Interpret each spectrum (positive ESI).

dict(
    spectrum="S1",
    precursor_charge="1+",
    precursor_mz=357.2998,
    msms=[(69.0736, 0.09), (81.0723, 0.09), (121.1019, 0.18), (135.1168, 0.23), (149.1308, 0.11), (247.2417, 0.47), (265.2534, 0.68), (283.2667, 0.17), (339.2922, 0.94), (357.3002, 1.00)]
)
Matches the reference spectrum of MG 18:1: C21H40O4, ion [M+H]+. Observed at 175 s.

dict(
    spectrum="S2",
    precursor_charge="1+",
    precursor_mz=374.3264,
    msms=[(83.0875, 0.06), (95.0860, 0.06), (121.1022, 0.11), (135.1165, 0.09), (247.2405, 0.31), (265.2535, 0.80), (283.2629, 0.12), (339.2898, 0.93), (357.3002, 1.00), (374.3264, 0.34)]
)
[M+NH4]+ of MG 18:1, C21H40O4. (p = 0.91). Observed at 178 s.

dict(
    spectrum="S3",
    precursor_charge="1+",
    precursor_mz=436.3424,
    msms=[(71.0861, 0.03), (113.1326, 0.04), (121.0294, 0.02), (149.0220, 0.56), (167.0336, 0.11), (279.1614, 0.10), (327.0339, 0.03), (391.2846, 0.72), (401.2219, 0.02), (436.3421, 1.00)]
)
Ion C26H46NO4+, likely [M+NH4]+ of C26H42O4; structure open. (p = 0.94). Observed at 207 s.

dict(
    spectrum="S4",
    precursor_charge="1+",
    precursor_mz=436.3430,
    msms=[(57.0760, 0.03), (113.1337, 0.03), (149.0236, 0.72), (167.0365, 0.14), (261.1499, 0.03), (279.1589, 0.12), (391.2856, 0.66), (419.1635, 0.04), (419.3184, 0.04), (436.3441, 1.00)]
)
Ion C26H46NO4+, likely [M+NH4]+ of C26H42O4; structure open. Class: Benzene and substituted derivatives. (p = 0.94). Observed at 235 s.

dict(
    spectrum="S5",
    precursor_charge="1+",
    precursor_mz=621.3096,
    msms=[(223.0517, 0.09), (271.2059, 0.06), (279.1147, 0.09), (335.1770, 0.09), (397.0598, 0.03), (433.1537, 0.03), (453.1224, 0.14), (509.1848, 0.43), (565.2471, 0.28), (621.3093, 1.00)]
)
Ion C33H51O7P2+, likely [M+H]+ of C33H50O7P2; structure open. (p = 0.95). Observed at 276 s.
Candidates for C33H50O7P2 [M+H]+, with the chance of each: CC(C)(C)c1ccc(OP2OCC3(CO2)COP(=O)(Oc2ccc(C(C)(C)C)cc2C(C)(C)C)OC3)c(C(C)(C)C)c1 30%; CC(C)(C)c1ccc(OP2(=O)OCC3(CO2)COP(=O)(c2ccc(C(C)(C)C)cc2C(C)(C)C)OC3)c(C(C)(C)C)c1 (in silico) 4%; none of these 66%

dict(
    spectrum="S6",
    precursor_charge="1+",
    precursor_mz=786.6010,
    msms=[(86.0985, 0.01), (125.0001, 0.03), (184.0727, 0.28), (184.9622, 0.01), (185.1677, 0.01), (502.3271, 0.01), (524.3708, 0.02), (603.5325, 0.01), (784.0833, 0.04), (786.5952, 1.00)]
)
[M+H]+ of PC 36:2, C44H84NO8P (rule-based lipid annotation). Observed at 431 s.

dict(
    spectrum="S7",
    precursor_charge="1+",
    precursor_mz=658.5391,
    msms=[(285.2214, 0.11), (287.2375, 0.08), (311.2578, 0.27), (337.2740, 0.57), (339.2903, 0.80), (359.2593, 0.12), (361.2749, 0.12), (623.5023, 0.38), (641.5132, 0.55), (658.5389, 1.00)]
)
[M+NH4]+ of DG 38:6, C41H68O5 (rule-based lipid annotation). Observed at 435 s.

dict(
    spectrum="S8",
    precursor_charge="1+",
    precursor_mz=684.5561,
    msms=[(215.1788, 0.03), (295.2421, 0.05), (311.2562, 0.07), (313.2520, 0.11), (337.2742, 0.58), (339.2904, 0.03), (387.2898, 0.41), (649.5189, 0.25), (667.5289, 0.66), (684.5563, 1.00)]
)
Main product ions: 667.5289 C43H71O5+, 649.5189 C43H69O4+, 387.2898 C25H39O3+, 337.2742 C21H37O3+, 313.2520 C22H33O+, 295.2421 C22H31+. Head-group and chain ions give diacylglycerol: DG 18:2_22:5, C43H70O5, [M+NH4]+. Observed at 435 s.

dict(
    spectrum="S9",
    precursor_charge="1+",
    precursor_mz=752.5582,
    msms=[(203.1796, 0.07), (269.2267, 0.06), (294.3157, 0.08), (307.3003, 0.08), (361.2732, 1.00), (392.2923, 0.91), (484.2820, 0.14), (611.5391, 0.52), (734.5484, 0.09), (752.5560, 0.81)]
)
Peaks explained: 392.2923 C20H43NO4P+, 361.2732 C23H37O3+. [M+H]+ of PE O-38:5, C43H78NO7P. (p = 0.99). Observed at 438 s.

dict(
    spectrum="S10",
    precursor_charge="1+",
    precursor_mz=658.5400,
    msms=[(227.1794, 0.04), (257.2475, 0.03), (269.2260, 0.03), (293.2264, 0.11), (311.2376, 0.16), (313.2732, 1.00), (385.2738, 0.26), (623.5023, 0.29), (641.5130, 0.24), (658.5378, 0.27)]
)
Peaks explained: 623.5023 C41H67O4+, 313.2732 C19H37O3+. Head-group and chain ions give diacylglycerol: DG 16:0_22:6, C41H68O5, [M+NH4]+. Chain lengths come from the fragments; sn-positions and double-bond positions are open. Observed at 445 s.

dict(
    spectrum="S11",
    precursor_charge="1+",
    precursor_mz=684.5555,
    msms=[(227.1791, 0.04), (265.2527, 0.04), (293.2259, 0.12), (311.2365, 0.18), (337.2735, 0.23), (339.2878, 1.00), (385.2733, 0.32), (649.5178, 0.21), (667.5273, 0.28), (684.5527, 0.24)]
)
Head-group and chain ions give diacylglycerol: DG 18:1_22:6, C43H70O5, [M+NH4]+. Double-bond positions are not determined. Observed at 446 s.

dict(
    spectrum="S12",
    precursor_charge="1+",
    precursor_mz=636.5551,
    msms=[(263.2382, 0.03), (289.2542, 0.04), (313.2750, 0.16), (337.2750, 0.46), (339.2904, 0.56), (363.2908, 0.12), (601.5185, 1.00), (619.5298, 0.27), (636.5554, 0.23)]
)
[M+NH4]+ of DG 18:1_18:2, C39H70O5 (rule-based lipid annotation). Observed at 466 s.

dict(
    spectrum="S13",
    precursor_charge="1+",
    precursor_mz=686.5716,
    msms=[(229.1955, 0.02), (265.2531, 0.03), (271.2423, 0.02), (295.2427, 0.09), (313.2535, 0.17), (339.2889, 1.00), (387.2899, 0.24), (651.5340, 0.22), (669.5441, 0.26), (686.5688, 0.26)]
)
Fragments: 669.5441 C43H73O5+, 339.2889 C21H39O3+. Head-group and chain ions give diacylglycerol: DG 18:1_22:5, C43H72O5, [M+NH4]+. Observed at 468 s.

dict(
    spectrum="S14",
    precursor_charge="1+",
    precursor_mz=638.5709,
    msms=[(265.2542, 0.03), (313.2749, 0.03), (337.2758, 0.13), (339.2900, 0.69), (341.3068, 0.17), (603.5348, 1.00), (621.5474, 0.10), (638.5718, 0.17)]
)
Lipid: DG 18:1_18:1 (C39H72O5, [M+NH4]+). Observed at 489 s.

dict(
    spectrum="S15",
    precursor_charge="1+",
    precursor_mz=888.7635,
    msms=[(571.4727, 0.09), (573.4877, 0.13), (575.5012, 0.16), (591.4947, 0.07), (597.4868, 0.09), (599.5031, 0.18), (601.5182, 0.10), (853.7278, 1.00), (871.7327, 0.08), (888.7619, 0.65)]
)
Ion C55H102NO7+, likely [M+NH4]+ of C55H98O7; structure open. Class: Glycerolipids. (p = 0.99). Observed at 540 s.

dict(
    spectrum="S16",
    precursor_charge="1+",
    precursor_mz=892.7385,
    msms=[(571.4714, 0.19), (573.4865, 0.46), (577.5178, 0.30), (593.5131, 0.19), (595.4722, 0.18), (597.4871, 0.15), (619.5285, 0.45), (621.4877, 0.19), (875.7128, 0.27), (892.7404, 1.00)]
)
Level 3: TG 54:8 | C57H94O6 | [M+NH4]+. Only the total of carbons and double bonds is known. Observed at 580 s.

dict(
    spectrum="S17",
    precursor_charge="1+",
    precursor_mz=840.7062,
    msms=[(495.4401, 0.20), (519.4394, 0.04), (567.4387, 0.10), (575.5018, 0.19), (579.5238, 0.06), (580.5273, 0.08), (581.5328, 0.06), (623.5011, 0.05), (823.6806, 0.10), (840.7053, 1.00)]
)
Ion formula C53H94NO6+; adduct and structure open. Class: Glycerolipids. (p = 0.98). Observed at 585 s.

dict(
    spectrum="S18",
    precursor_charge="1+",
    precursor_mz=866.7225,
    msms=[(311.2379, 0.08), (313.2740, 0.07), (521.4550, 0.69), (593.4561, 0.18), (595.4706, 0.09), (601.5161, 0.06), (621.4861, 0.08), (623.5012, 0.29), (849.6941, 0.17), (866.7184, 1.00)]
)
triacylglycerol; TG 52:7; C55H92O6; [M+NH4]+. Observed at 585 s.

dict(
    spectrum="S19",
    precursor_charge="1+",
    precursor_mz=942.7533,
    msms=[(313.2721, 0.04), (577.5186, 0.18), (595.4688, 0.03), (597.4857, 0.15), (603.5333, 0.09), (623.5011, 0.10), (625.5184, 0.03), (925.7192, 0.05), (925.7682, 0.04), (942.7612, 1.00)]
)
Ion formula C61H100NO6+; adduct and structure open. (p = 0.95). Observed at 591 s.

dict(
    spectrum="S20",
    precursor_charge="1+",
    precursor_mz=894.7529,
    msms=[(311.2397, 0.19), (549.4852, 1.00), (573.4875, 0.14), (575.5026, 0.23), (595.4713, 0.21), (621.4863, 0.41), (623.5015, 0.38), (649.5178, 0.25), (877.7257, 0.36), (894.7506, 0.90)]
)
[M+NH4]+ of TG 54:7, C57H96O6 (rule-based lipid annotation). Observed at 598 s.

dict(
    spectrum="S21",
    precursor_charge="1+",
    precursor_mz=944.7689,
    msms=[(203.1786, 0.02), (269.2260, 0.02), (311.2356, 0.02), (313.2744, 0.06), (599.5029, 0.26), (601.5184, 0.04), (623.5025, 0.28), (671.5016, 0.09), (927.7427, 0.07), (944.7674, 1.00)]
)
Main product ions: 623.5025 C41H67O4+, 599.5029 C39H67O4+. triacylglycerol; TG 58:10; C61H98O6; [M+NH4]+. Observed at 601 s.

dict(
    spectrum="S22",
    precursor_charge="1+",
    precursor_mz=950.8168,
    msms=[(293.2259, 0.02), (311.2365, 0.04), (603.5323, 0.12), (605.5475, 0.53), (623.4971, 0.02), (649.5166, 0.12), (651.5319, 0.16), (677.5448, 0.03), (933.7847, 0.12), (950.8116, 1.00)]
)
Formula only (level 4): ion C61H108NO6+; adduct uncertain. Observed at 628 s.

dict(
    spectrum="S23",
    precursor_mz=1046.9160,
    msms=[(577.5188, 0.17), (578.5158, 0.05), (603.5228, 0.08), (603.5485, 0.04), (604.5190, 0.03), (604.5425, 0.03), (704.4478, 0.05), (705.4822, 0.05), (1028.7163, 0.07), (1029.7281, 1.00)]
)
Unknown. Observed at 629 s.

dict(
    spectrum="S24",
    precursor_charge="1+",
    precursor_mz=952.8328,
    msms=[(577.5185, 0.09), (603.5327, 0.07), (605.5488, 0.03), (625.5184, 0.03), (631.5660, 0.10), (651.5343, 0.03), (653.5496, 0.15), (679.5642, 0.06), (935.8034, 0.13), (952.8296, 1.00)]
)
Lipid: TG 58:6 (C61H106O6, [M+NH4]+). Observed at 632 s.

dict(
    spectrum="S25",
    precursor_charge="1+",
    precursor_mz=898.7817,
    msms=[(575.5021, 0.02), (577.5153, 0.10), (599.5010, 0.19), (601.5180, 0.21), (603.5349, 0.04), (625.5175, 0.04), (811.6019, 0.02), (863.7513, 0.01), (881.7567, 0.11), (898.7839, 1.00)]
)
Level 3: TG 54:5 | C57H100O6 | [M+NH4]+. Only the total of carbons and double bonds is known. Observed at 689 s.

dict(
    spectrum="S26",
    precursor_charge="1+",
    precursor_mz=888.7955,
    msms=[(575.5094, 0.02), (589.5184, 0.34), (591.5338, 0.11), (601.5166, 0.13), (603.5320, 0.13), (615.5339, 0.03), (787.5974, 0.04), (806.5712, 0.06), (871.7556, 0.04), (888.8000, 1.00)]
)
Fragments: 615.5339 C40H71O4+, 591.5338 C38H71O4+, 589.5184 C38H69O4+. Lipid: TG 53:3 (C56H102O6, [M+NH4]+). Observed at 731 s.

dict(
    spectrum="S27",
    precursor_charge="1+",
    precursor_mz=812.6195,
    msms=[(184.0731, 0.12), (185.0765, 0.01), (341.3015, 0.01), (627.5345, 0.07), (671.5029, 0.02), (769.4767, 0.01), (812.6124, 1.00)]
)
PC 38:3, C46H86NO8P, [M+H]+; phosphatidylcholine by its class-specific fragments. Observed at 891 s.

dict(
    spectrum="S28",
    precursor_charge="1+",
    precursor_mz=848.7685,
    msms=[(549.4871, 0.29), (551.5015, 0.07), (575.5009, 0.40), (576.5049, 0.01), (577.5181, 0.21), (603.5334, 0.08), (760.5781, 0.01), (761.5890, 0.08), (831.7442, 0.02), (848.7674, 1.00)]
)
Assigned ions: 603.5334 C39H71O4+, 577.5181 C37H69O4+, 549.4871 C35H65O4+. [M+NH4]+ of TG 50:2, C53H98O6 (rule-based lipid annotation). Observed at 953 s.

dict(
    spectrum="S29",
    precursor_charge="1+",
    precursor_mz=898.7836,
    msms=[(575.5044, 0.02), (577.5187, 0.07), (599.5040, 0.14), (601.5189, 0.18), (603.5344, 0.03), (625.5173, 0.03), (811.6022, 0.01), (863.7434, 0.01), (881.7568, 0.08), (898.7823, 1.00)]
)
[M+NH4]+ of TG 54:5, C57H100O6 (rule-based lipid annotation). Observed at 971 s.

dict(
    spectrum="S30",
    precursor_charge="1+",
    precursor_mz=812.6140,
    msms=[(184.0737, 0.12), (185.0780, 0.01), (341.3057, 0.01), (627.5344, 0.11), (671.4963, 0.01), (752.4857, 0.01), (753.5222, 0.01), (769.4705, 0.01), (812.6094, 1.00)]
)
PC 38:3, C46H86NO8P, [M+H]+; phosphatidylcholine by its class-specific fragments. Observed at 1005 s.

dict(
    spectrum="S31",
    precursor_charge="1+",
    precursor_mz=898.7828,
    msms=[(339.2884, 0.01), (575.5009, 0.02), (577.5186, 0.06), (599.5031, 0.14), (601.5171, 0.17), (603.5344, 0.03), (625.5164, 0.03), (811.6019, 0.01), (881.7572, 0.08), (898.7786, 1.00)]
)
Assigned ions: 881.7572 C57H101O6+, 599.5031 C39H67O4+. triacylglycerol; TG 54:5; C57H100O6; [M+NH4]+. Observed at 1030 s.

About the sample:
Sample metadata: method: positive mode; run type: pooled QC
Data set: Metabolomics Workbench ST000674 - GNPS - Bmal1-ethanol based diet and liver injury
